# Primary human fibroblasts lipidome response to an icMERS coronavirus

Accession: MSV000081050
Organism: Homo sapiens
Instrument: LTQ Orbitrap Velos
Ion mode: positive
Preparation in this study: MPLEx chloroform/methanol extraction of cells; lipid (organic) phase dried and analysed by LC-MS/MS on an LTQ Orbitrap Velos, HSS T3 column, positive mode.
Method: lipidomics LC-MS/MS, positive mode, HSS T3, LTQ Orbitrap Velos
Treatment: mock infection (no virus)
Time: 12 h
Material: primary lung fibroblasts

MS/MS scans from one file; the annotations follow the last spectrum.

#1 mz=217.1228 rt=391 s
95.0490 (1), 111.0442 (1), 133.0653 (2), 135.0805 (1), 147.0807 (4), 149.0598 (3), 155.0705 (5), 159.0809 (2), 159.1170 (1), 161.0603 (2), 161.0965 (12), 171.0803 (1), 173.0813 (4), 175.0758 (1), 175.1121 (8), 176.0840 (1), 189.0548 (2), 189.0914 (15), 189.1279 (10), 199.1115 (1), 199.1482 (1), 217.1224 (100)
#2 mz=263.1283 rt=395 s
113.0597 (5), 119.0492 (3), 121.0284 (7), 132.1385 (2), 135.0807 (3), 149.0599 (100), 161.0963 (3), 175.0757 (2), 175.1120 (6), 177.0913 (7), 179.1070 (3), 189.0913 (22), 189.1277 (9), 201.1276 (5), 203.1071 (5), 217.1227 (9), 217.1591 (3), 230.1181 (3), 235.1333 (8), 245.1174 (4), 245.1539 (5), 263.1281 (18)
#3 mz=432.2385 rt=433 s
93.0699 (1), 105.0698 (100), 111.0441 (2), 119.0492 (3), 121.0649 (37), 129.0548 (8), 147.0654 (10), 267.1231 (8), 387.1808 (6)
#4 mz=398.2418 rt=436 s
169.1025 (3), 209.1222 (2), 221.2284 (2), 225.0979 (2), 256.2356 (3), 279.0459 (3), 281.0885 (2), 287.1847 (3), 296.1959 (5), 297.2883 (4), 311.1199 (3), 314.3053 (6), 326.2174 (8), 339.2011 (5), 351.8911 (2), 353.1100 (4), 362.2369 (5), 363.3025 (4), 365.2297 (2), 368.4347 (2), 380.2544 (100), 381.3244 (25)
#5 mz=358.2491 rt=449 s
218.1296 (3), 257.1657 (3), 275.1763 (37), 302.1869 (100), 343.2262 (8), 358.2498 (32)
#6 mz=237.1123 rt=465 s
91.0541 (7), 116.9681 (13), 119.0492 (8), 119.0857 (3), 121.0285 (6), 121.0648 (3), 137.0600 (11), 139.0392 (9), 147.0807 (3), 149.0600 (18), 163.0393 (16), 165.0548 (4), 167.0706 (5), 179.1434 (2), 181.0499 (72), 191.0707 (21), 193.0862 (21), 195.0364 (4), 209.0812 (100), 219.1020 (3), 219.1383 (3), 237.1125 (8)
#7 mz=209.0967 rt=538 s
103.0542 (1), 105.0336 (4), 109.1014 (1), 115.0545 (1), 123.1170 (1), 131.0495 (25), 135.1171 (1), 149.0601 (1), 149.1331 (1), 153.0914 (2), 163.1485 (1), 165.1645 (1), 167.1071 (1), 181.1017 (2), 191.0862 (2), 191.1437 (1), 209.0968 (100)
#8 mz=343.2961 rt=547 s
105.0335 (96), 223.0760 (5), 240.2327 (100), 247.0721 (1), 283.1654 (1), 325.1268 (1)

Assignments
1 (217.1228): The ion is C14H17O2+.
Annotated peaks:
217.1224 C14H17O2+ precursor
199.1115 C14H15O+ (H2O lost)
189.1279 C13H17O+ (CO lost)
189.0914 C12H13O2+ (C2H4 lost)
175.1121 C12H15O+ (C2H2O lost)
175.0758 C11H11O2+ (C3H6 lost)
171.0803 C12H11O+ (C2H6O lost)
161.0965 C11H13O+ (C3H4O lost)
161.0603 C10H9O2+ (C4H8 lost)
159.1170 C12H15+ (C2H2O2 lost)
159.0809 C11H11O+ (C3H6O lost)
149.0598 C9H9O2+ (C5H8 lost)
147.0807 C10H11O+ (C4H6O lost)
135.0805 C9H11O+ (C5H6O lost)
133.0653 C9H9O+ (C5H8O lost)
111.0442 C6H7O2+
95.0490 C6H7O+
2 (263.1283): The ion is C15H19O4+.
Annotated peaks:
263.1281 C15H19O4+ precursor
245.1174 C15H17O3+ (H2O lost)
235.1333 C14H19O3+ (CO lost)
217.1227 C14H17O2+ (CH2O2 lost)
203.1071 C13H15O2+ (C2H4O2 lost)
201.1276 C14H17O+ (CH2O3 lost)
189.1277 C13H17O+ (C2H2O3 lost)
189.0913 C12H13O2+ (C3H6O2 lost)
177.0913 C11H13O2+ (C4H6O2 lost)
175.1120 C12H15O+ (C3H4O3 lost)
149.0599 C9H9O2+
121.0284 C7H5O2+
113.0597 C6H9O2+
3 (432.2385): Tentative composition C24H34NO6+. Estimated probability 0.85.
Annotated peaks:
387.1808 C22H27O6+ (C2H7N lost)
267.1231 C14H19O5+
147.0654 C6H11O4+
129.0548 C6H9O3+
121.0649 C8H9O+
105.0698 C8H9+
4 (398.2418): No annotation.
5 (358.2491): Ion C21H32N3O2+, likely [M+H]+ of C21H31N3O2; structure open.
Annotated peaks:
358.2498 C21H32N3O2+ precursor
302.1869 C17H24N3O2+ (C4H8 lost)
275.1763 C16H23N2O2+ (C5H9N lost)
6 (237.1123): Ion C13H17O4+, likely [M+H]+ of C13H16O4; structure open.
Annotated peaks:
237.1125 C13H17O4+ precursor
209.0812 C11H13O4+ (C2H4 lost)
193.0862 C11H13O3+ (C2H4O lost)
191.0707 C11H11O3+ (C2H6O lost)
181.0499 C9H9O4+ (C4H8 lost)
167.0706 C9H11O3+ (C4H6O lost)
163.0393 C9H7O3+ (C4H10O lost)
149.0600 C9H9O2+ (C4H8O2 lost)
139.0392 C7H7O3+ (C6H10O lost)
137.0600 C8H9O2+
121.0285 C7H5O2+
119.0492 C8H7O+
91.0541 C7H7+
7 (209.0967): Ion C15H13O+, likely [M+H]+ of C15H12O; structure open. Likely class: Linear 1,3-diarylpropanoids. Estimated probability 0.97.
Candidates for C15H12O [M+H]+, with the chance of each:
0.48 Chalcone, O=C(C=Cc1ccccc1)c1ccccc1
0.52 something else
Annotated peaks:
209.0968 C15H13O+ precursor
191.0862 C15H11+ (H2O lost)
181.1017 C14H13+ (CO lost)
131.0495 C9H7O+ (C6H6 lost)
105.0336 C7H5O+
103.0542 C8H7+
8 (343.2961): The ion is C19H39N2O3+. Likely class: Carboxylic acids and derivatives.
Annotated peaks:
240.2327 C15H30NO+
105.0335 C7H5O+
